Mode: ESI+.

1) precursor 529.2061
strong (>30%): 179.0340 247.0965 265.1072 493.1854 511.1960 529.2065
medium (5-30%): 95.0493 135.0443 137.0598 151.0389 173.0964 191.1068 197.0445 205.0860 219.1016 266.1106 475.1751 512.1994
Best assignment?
Ion formula C28H33O10+; adduct and structure open. Likely class: Organooxygen compounds. Elutes at 8.7 min.
Annotated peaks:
95.0493 C6H7O+
135.0443 C8H7O2+
137.0598 C8H9O2+
151.0389 C8H7O3+
173.0964 C12H13O+
179.0340 C9H7O4+
191.1068 C12H15O2+
197.0445 C9H9O5+
205.0860 C12H13O3+
219.1016 C13H15O3+
247.0965 C14H15O4+
265.1072 C14H17O5+
475.1751 C28H27O7+ (loss of 3 H2O)
493.1854 C28H29O8+ (loss of 2 H2O)
511.1960 C28H31O9+ (loss of H2O)
529.2065 C28H33O10+ (precursor)

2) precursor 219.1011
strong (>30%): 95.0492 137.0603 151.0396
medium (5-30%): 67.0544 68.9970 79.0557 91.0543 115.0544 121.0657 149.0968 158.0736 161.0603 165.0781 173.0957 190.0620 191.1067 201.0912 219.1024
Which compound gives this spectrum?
Ion formula C13H15O3+; adduct and structure open. Elutes at 9.5 min.
Annotated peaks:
67.0544 C5H7+
68.9970 C3HO2+
91.0543 C7H7+
95.0492 C6H7O+
115.0544 C9H7+
121.0657 C8H9O+ (loss of C5H6O2)
137.0603 C8H9O2+ (loss of C5H6O)
149.0968 C10H13O+ (loss of C3H2O2)
151.0396 C8H7O3+ (loss of C5H8)
158.0736 C11H10O+•
161.0603 C10H9O2+ (loss of C3H6O)
173.0957 C12H13O+ (loss of CH2O2)
190.0620 C11H10O3+•
191.1067 C12H15O2+ (loss of CO)
201.0912 C13H13O2+ (loss of H2O)
219.1024 C13H15O3+ (precursor)

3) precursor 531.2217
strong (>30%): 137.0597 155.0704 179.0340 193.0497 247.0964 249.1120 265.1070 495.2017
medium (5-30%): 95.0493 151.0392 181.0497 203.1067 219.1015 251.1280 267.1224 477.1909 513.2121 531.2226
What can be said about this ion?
Ion formula C28H35O10+; adduct and structure open. Elutes at 9.2 min.
Annotated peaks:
95.0493 C6H7O+
137.0597 C8H9O2+
151.0392 C8H7O3+
155.0704 C8H11O3+
179.0340 C9H7O4+
181.0497 C9H9O4+
193.0497 C10H9O4+
203.1067 C13H15O2+
219.1015 C13H15O3+
247.0964 C14H15O4+
249.1120 C14H17O4+
251.1280 C14H19O4+
265.1070 C14H17O5+
267.1224 C14H19O5+
477.1909 C28H29O7+ (loss of 3 H2O)
495.2017 C28H31O8+ (loss of 2 H2O)
513.2121 C28H33O9+ (loss of H2O)
531.2226 C28H35O10+ (precursor)

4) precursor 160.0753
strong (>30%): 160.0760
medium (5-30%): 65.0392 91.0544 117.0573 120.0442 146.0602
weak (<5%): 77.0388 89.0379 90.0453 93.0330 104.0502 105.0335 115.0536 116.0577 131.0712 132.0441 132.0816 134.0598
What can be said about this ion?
Ion formula C10H10NO+; adduct and structure open. Elutes at 9.0 min.
Annotated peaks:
65.0392 C5H5+ (loss of C5H5NO)
77.0388 C6H5+ (loss of C4H5NO)
89.0379 C7H5+ (loss of C3H5NO)
91.0544 C7H7+ (loss of C3H3NO)
93.0330 C6H5O+ (loss of C4H5N)
104.0502 C7H6N+ (loss of C3H4O)
105.0335 C7H5O+ (loss of C3H5N)
115.0536 C9H7+ (loss of CH3NO)
117.0573 C8H7N+•
120.0442 C7H6NO+ (loss of C3H4)
132.0441 C8H6NO+ (loss of C2H4)
132.0816 C9H10N+ (loss of CO)
134.0598 C8H8NO+ (loss of C2H2)
146.0602 C9H8NO+ (loss of CH2)
160.0760 C10H10NO+ (precursor)

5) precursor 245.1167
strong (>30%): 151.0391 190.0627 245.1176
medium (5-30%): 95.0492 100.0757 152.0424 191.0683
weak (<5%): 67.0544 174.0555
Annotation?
Ion C15H17O3+, likely [M+H]+ of C15H16O3; structure open. Likely class: Benzopyrans. Elutes at 8.7 min.
Possible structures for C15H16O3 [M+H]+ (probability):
CC=CCCc1cc(=O)c2c(C)cc(O)cc2o1 (in silico), p=9%
CC=CCCc1cc(=O)c2c(O)cc(C)cc2o1 (in silico), p=5%
something else, p=86%
Annotated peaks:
95.0492 C6H7O+
151.0391 C8H7O3+ (loss of C7H10)
190.0627 C11H10O3+•
245.1176 C15H17O3+ (precursor)

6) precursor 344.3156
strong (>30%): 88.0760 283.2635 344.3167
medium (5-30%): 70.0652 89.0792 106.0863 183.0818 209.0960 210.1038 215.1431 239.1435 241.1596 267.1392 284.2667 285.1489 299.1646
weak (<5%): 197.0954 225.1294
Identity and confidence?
Ion C20H42NO3+, likely [M+H]+ of C20H41NO3; structure open. Likely class: Fatty Acyls. Elutes at 9.9 min.
Possible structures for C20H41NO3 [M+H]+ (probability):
N,N-bis(2-hydroxyethyl)hexadecanamide, CCCCCCCCCCCCCCCC(=O)N(CCO)CCO, p=44%
something else, p=56%
Annotated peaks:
70.0652 C4H8N+
88.0760 C4H10NO+
106.0863 C4H12NO2+
283.2635 C18H35O2+ (loss of C2H7NO)
344.3167 C20H42NO3+ (precursor)

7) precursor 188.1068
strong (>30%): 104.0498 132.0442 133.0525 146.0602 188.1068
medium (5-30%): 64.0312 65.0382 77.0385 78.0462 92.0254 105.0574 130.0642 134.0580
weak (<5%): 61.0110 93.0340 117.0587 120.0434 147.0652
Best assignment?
Ion formula C12H14NO+; adduct and structure open. Elutes at 9.9 min.
Annotated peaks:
65.0382 C5H5+
77.0385 C6H5+
78.0462 C6H6+•
93.0340 C6H5O+ (loss of C6H9N)
104.0498 C7H6N+ (loss of C5H8O)
105.0574 C7H7N+•
132.0442 C8H6NO+ (loss of C4H8)
133.0525 C8H7NO+•
146.0602 C9H8NO+ (loss of C3H6)
188.1068 C12H14NO+ (precursor)

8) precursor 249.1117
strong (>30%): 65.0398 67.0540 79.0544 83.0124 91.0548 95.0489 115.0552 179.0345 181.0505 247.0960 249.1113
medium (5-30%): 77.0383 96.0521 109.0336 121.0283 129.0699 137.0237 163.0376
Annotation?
Ion C14H17O4+, likely [M+H]+ of C14H16O4; structure open. Elutes at 9.2 min.
Annotated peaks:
67.0540 C5H7+
77.0383 C6H5+
79.0544 C6H7+
83.0124 C4H3O2+
91.0548 C7H7+
95.0489 C6H7O+
115.0552 C9H7+
121.0283 C7H5O2+
129.0699 C10H9+
137.0237 C7H5O3+
179.0345 C9H7O4+ (loss of C5H10)
181.0505 C9H9O4+ (loss of C5H8)
249.1113 C14H17O4+ (precursor)

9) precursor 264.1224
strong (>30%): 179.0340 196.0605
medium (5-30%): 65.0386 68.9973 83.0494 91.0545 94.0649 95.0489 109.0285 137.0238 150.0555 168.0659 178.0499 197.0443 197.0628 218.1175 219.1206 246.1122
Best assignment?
Ion C14H18NO4+, likely [M+H]+ of C14H17NO4; structure open. Elutes at 8.7 min.
Annotated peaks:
65.0386 C5H5+
68.9973 C3HO2+
83.0494 C5H7O+
91.0545 C7H7+
94.0649 C6H8N+
95.0489 C6H7O+
109.0285 C6H5O2+
137.0238 C7H5O3+
150.0555 C8H8NO2+
168.0659 C8H10NO3+ (loss of C6H8O)
178.0499 C9H8NO3+ (loss of C5H10O)
179.0340 C9H7O4+ (loss of C5H11N)
196.0605 C9H10NO4+ (loss of C5H8)
218.1175 C13H16NO2+ (loss of CH2O2)
246.1122 C14H16NO3+ (loss of H2O)

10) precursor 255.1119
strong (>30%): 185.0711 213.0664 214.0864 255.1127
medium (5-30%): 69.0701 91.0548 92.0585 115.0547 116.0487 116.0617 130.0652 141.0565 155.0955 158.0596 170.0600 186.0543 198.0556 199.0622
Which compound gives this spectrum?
Ion formula probably C15H15N2O2+. Elutes at 9.5 min.
Annotated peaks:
69.0701 C5H9+
91.0548 C7H7+
115.0547 C9H7+
116.0487 C8H6N+
116.0617 C9H8+•
130.0652 C9H8N+
141.0565 C10H7N+•
158.0596 C10H8NO+ (loss of C5H7NO)
170.0600 C11H8NO+ (loss of C4H7NO)
185.0711 C11H9N2O+ (loss of C4H6O)
186.0543 C11H8NO2+ (loss of C4H7N)
198.0556 C12H8NO2+ (loss of C3H7N)
199.0622 C12H9NO2+•
213.0664 C12H9N2O2+ (loss of C3H6)
214.0864 C13H12NO2+ (loss of C2H3N)
255.1127 C15H15N2O2+ (precursor)

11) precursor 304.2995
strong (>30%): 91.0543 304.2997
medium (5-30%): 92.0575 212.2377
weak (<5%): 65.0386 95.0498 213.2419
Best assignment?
[M]+ of C21H38N: Benzododecinium, CCCCCCCCCCCC[N+](C)(C)Cc1ccccc1, or an isomer much like it. Likely class: Benzene and substituted derivatives. Elutes at 9.1 min.
Possible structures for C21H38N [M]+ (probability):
Benzododecinium, CCCCCCCCCCCC[N+](C)(C)Cc1ccccc1, p=95%
something else, p=5%
Annotated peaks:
91.0543 C7H7+
212.2377 C14H30N+ (loss of C7H8)
304.2997 C21H38N+ (precursor)

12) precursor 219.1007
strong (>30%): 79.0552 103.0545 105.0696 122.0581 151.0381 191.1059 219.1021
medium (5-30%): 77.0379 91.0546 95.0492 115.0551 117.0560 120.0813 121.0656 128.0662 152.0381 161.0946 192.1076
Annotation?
Formula only (level 4): ion C13H15O3+; adduct uncertain. Elutes at 8.9 min.
Annotated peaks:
77.0379 C6H5+
79.0552 C6H7+
91.0546 C7H7+
95.0492 C6H7O+
103.0545 C8H7+
105.0696 C8H9+
115.0551 C9H7+
121.0656 C8H9O+ (loss of C5H6O2)
151.0381 C8H7O3+ (loss of C5H8)
191.1059 C12H15O2+ (loss of CO)
219.1021 C13H15O3+ (precursor)

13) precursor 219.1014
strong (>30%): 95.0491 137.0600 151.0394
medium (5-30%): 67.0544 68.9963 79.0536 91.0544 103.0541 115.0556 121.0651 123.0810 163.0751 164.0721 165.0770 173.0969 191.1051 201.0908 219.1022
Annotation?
Ion formula C13H15O3+; adduct and structure open. Elutes at 9.5 min.
Annotated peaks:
67.0544 C5H7+
68.9963 C3HO2+
79.0536 C6H7+
91.0544 C7H7+
95.0491 C6H7O+
103.0541 C8H7+
121.0651 C8H9O+ (loss of C5H6O2)
123.0810 C8H11O+ (loss of C5H4O2)
137.0600 C8H9O2+ (loss of C5H6O)
151.0394 C8H7O3+ (loss of C5H8)
163.0751 C10H11O2+ (loss of C3H4O)
173.0969 C12H13O+ (loss of CH2O2)
201.0908 C13H13O2+ (loss of H2O)
219.1022 C13H15O3+ (precursor)

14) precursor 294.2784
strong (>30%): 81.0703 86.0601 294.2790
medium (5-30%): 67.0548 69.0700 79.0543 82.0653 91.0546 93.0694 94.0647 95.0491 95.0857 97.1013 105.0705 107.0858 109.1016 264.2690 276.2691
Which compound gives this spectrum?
Ion formula C19H36NO+; adduct and structure open. Elutes at 9.0 min.
Annotated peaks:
67.0548 C5H7+
69.0700 C5H9+
79.0543 C6H7+
81.0703 C6H9+
82.0653 C5H8N+
86.0601 C4H8NO+
91.0546 C7H7+
93.0694 C7H9+
94.0647 C6H8N+
95.0491 C6H7O+
95.0857 C7H11+
97.1013 C7H13+
105.0705 C8H9+
107.0858 C8H11+
109.1016 C8H13+
264.2690 C18H34N+ (loss of CH2O)
276.2691 C19H34N+ (loss of H2O)
294.2790 C19H36NO+ (precursor)

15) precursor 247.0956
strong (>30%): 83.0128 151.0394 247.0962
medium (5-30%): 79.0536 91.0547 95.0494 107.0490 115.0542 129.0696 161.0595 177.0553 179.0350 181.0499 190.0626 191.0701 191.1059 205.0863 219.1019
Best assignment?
Ion formula probably C14H15O4+. Elutes at 9.0 min.
Annotated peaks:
79.0536 C6H7+
83.0128 C4H3O2+
91.0547 C7H7+
95.0494 C6H7O+
107.0490 C7H7O+
115.0542 C9H7+
129.0696 C10H9+
151.0394 C8H7O3+ (loss of C6H8O)
161.0595 C10H9O2+ (loss of C4H6O2)
177.0553 C10H9O3+ (loss of C4H6O)
179.0350 C9H7O4+ (loss of C5H8)
181.0499 C9H9O4+ (loss of C5H6)
190.0626 C11H10O3+•
191.0701 C11H11O3+ (loss of C3H4O)
191.1059 C12H15O2+ (loss of C2O2)
205.0863 C12H13O3+ (loss of C2H2O)
219.1019 C13H15O3+ (loss of CO)
247.0962 C14H15O4+ (precursor)

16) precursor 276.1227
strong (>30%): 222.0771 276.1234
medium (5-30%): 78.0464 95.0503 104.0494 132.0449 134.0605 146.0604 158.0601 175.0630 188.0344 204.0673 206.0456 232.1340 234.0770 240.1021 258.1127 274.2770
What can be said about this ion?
Ion C15H18NO4+, likely [M+H]+ of C15H17NO4; structure open. Elutes at 9.6 min.
Annotated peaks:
78.0464 C6H6+•
104.0494 C7H6N+
132.0449 C8H6NO+
134.0605 C8H8NO+
146.0604 C9H8NO+
158.0601 C10H8NO+
175.0630 C10H9NO2+•
188.0344 C10H6NO3+ (loss of C5H12O)
206.0456 C10H8NO4+ (loss of C5H10)
222.0771 C11H12NO4+ (loss of C4H6)
232.1340 C14H18NO2+ (loss of CO2)
234.0770 C12H12NO4+ (loss of C3H6)
240.1021 C15H14NO2+ (loss of 2 H2O)
258.1127 C15H16NO3+ (loss of H2O)
276.1234 C15H18NO4+ (precursor)

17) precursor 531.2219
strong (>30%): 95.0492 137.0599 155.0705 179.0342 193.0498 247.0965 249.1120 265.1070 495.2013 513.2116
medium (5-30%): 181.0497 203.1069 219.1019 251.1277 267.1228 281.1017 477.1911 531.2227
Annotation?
Ion formula C28H35O10+; adduct and structure open. Elutes at 9.1 min.
Annotated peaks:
95.0492 C6H7O+
137.0599 C8H9O2+
155.0705 C8H11O3+
179.0342 C9H7O4+
181.0497 C9H9O4+
193.0498 C10H9O4+
203.1069 C13H15O2+
219.1019 C13H15O3+
247.0965 C14H15O4+
249.1120 C14H17O4+
251.1277 C14H19O4+
265.1070 C14H17O5+
267.1228 C14H19O5+
281.1017 C14H17O6+
477.1911 C28H29O7+ (loss of 3 H2O)
495.2013 C28H31O8+ (loss of 2 H2O)
513.2116 C28H33O9+ (loss of H2O)
531.2227 C28H35O10+ (precursor)

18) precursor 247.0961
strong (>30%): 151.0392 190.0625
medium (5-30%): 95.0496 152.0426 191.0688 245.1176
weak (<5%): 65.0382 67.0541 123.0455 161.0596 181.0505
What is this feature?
Ion C14H15O4+, likely [M+H]+ of C14H14O4; structure open. Elutes at 8.9 min.
Possible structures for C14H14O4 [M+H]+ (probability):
5-hydroxy-7-methyl-2-(3-oxobutyl)chromen-4-one, CC(=O)CCc1cc(=O)c2c(O)cc(C)cc2o1, p=11%
something else, p=89%
Annotated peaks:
67.0541 C5H7+
95.0496 C6H7O+
151.0392 C8H7O3+ (loss of C6H8O)
190.0625 C11H10O3+•

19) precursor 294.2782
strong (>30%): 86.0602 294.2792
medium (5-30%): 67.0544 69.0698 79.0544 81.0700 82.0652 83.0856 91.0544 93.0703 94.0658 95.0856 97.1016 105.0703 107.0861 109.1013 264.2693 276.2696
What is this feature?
Ion formula C19H36NO+; adduct and structure open. Elutes at 9.0 min.
Annotated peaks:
67.0544 C5H7+
69.0698 C5H9+
79.0544 C6H7+
81.0700 C6H9+
82.0652 C5H8N+
83.0856 C6H11+
86.0602 C4H8NO+
91.0544 C7H7+
93.0703 C7H9+
94.0658 C6H8N+
95.0856 C7H11+
97.1016 C7H13+
105.0703 C8H9+
107.0861 C8H11+
109.1013 C8H13+
264.2693 C18H34N+ (loss of CH2O)
276.2696 C19H34N+ (loss of H2O)
294.2792 C19H36NO+ (precursor)

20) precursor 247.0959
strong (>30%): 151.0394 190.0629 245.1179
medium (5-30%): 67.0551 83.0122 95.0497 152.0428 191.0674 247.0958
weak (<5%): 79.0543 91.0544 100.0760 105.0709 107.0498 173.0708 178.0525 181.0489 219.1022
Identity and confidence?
Ion C14H15O4+, likely [M+H]+ of C14H14O4; structure open. Elutes at 8.9 min.
Possible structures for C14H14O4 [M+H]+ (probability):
5-hydroxy-7-methyl-2-(3-oxobutyl)chromen-4-one, CC(=O)CCc1cc(=O)c2c(O)cc(C)cc2o1, p=11%
something else, p=89%
Annotated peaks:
67.0551 C5H7+
83.0122 C4H3O2+
95.0497 C6H7O+
151.0394 C8H7O3+ (loss of C6H8O)
190.0629 C11H10O3+•
247.0958 C14H15O4+ (precursor)

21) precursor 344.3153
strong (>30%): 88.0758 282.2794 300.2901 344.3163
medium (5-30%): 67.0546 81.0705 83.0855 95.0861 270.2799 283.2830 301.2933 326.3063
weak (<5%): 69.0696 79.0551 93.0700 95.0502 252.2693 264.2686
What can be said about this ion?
Ion C20H42NO3+, likely [M+H]+ of C20H41NO3; structure open. Elutes at 9.5 min.
Possible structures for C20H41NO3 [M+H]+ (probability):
4-(hydroxymethyl)-2-methyl-6-tetradecyl-1,3-oxazinan-5-ol, CCCCCCCCCCCCCCC1OC(C)NC(CO)C1O, p=10%
something else, p=90%
Annotated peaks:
67.0546 C5H7+
79.0551 C6H7+
81.0705 C6H9+
83.0855 C6H11+
88.0758 C4H10NO+
93.0700 C7H9+
95.0861 C7H11+
252.2693 C17H34N+ (loss of C3H8O3)
270.2799 C17H36NO+ (loss of C3H6O2)
282.2794 C18H36NO+ (loss of C2H6O2)
300.2901 C18H38NO2+ (loss of C2H4O)
326.3063 C20H40NO2+ (loss of H2O)
344.3163 C20H42NO3+ (precursor)

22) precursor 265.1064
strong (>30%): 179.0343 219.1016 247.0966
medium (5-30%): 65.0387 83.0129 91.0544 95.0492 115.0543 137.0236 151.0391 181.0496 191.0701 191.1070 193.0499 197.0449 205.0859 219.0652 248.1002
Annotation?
Ion formula C14H17O5+; adduct and structure open. Elutes at 8.9 min.
Annotated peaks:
65.0387 C5H5+
83.0129 C4H3O2+
91.0544 C7H7+
95.0492 C6H7O+
115.0543 C9H7+
137.0236 C7H5O3+
151.0391 C8H7O3+
179.0343 C9H7O4+ (loss of C5H10O)
181.0496 C9H9O4+ (loss of C5H8O)
191.0701 C11H11O3+ (loss of C3H6O2)
191.1070 C12H15O2+ (loss of C2H2O3)
193.0499 C10H9O4+ (loss of C4H8O)
197.0449 C9H9O5+ (loss of C5H8)
205.0859 C12H13O3+ (loss of C2H4O2)
219.0652 C12H11O4+ (loss of C2H6O)
219.1016 C13H15O3+ (loss of CH2O2)
247.0966 C14H15O4+ (loss of H2O)

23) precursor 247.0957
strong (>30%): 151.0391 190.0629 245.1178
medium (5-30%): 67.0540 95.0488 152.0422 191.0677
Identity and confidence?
Ion C14H15O4+, likely [M+H]+ of C14H14O4; structure open. Elutes at 8.9 min.
Possible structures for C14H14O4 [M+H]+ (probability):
5-hydroxy-7-methyl-2-(3-oxobutyl)chromen-4-one, CC(=O)CCc1cc(=O)c2c(O)cc(C)cc2o1, p=11%
something else, p=89%
Annotated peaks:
67.0540 C5H7+
95.0488 C6H7O+
151.0391 C8H7O3+ (loss of C6H8O)
190.0629 C11H10O3+•

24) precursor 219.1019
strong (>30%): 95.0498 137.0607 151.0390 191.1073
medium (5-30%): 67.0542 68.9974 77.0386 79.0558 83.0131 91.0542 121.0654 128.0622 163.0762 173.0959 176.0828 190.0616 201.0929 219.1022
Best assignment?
Ion C13H15O3+, likely [M+H]+ of C13H14O3; structure open. Elutes at 9.6 min.
Annotated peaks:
67.0542 C5H7+
68.9974 C3HO2+
77.0386 C6H5+
83.0131 C4H3O2+
91.0542 C7H7+
95.0498 C6H7O+
121.0654 C8H9O+ (loss of C5H6O2)
128.0622 C10H8+•
137.0607 C8H9O2+ (loss of C5H6O)
151.0390 C8H7O3+ (loss of C5H8)
163.0762 C10H11O2+ (loss of C3H4O)
173.0959 C12H13O+ (loss of CH2O2)
176.0828 C11H12O2+•
190.0616 C11H10O3+•
191.1073 C12H15O2+ (loss of CO)
219.1022 C13H15O3+ (precursor)

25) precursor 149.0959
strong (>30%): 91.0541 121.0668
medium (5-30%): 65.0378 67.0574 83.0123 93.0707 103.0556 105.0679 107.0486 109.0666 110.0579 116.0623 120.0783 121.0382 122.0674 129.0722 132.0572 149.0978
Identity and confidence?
Ion formula C10H13O+; adduct and structure open. Elutes at 9.3 min.
Possible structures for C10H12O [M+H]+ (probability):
Anethole, CC=Cc1ccc(OC)cc1, p=25%
something else, p=75%
Annotated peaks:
65.0378 C5H5+ (loss of C5H8O)
91.0541 C7H7+ (loss of C3H6O)
93.0707 C7H9+ (loss of C3H4O)
107.0486 C7H7O+ (loss of C3H6)
116.0623 C9H8+•
149.0978 C10H13O+ (precursor)

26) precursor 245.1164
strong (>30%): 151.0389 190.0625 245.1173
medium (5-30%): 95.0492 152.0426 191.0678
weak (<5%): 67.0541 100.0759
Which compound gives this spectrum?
Ion formula C15H17O3+; adduct and structure open. Elutes at 8.8 min.
Annotated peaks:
95.0492 C6H7O+
151.0389 C8H7O3+ (loss of C7H10)
190.0625 C11H10O3+•
245.1173 C15H17O3+ (precursor)

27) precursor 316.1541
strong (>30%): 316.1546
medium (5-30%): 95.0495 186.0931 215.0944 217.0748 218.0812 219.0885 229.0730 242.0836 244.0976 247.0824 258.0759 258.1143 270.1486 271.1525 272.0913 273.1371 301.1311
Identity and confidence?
Ion C18H22NO4+, likely [M+H]+ of C18H21NO4; structure open. Elutes at 9.6 min.
Annotated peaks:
95.0495 C6H7O+
215.0944 C13H13NO2+•
217.0748 C12H11NO3+•
218.0812 C12H12NO3+ (loss of C6H10O)
219.0885 C12H13NO3+•
229.0730 C13H11NO3+•
244.0976 C14H14NO3+ (loss of C4H8O)
258.0759 C14H12NO4+ (loss of C4H10)
270.1486 C17H20NO2+ (loss of CH2O2)
272.0913 C15H14NO4+ (loss of C3H8)
273.1371 C16H19NO3+•
301.1311 C17H19NO4+•
316.1546 C18H22NO4+ (precursor)

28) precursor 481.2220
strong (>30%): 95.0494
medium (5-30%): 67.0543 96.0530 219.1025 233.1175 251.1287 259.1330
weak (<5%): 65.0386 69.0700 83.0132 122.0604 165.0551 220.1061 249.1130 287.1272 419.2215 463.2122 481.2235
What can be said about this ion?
Ion formula C28H33O7+; adduct and structure open. Elutes at 9.9 min.
Possible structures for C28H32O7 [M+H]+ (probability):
CC=CC=CC(=O)C12C(=O)C(C)=C(O)C(C)(O)C1C1C(=C(O)C=CC=CC)C(=O)C2(C)C(=O)C1C (in silico), p=8%
CC=CC=CC(=O)C12C(=O)C(C)=CC(C)(O)C1C1C(=C(O)C=CC=CC)C(=O)C2(C)C(=O)C1(C)O, p=6%
something else, p=86%
Annotated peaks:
67.0543 C5H7+
95.0494 C6H7O+
165.0551 C9H9O3+
219.1025 C13H15O3+
233.1175 C14H17O3+
251.1287 C14H19O4+
259.1330 C16H19O3+
287.1272 C17H19O4+
419.2215 C27H31O4+ (loss of CH2O3)
481.2235 C28H33O7+ (precursor)

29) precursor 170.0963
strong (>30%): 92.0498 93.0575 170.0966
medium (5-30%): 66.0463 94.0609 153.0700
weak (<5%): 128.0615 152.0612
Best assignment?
Ion formula C12H12N+; adduct and structure open. Elutes at 9.9 min.
Annotated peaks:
92.0498 C6H6N+ (loss of C6H6)
93.0575 C6H7N+•
153.0700 C12H9+ (loss of NH3)
170.0966 C12H12N+ (precursor)

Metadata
Species: Penicillium chrysogenum
Mass spectrometer: impact II
Study design: A set of extracts from Amazonian fungal strains (endophytes, soil and sediment fungi) analyzed by LC-MS on an Impact II instrument. Runs are different species, with no treatment groups.
Preparation in this study: Fungal extracts analyzed on a Bruker Impact II QTOF mass spectrometer.
Run details: material: fungal extract
Data set: Set of Amazonian fungal strains part 3
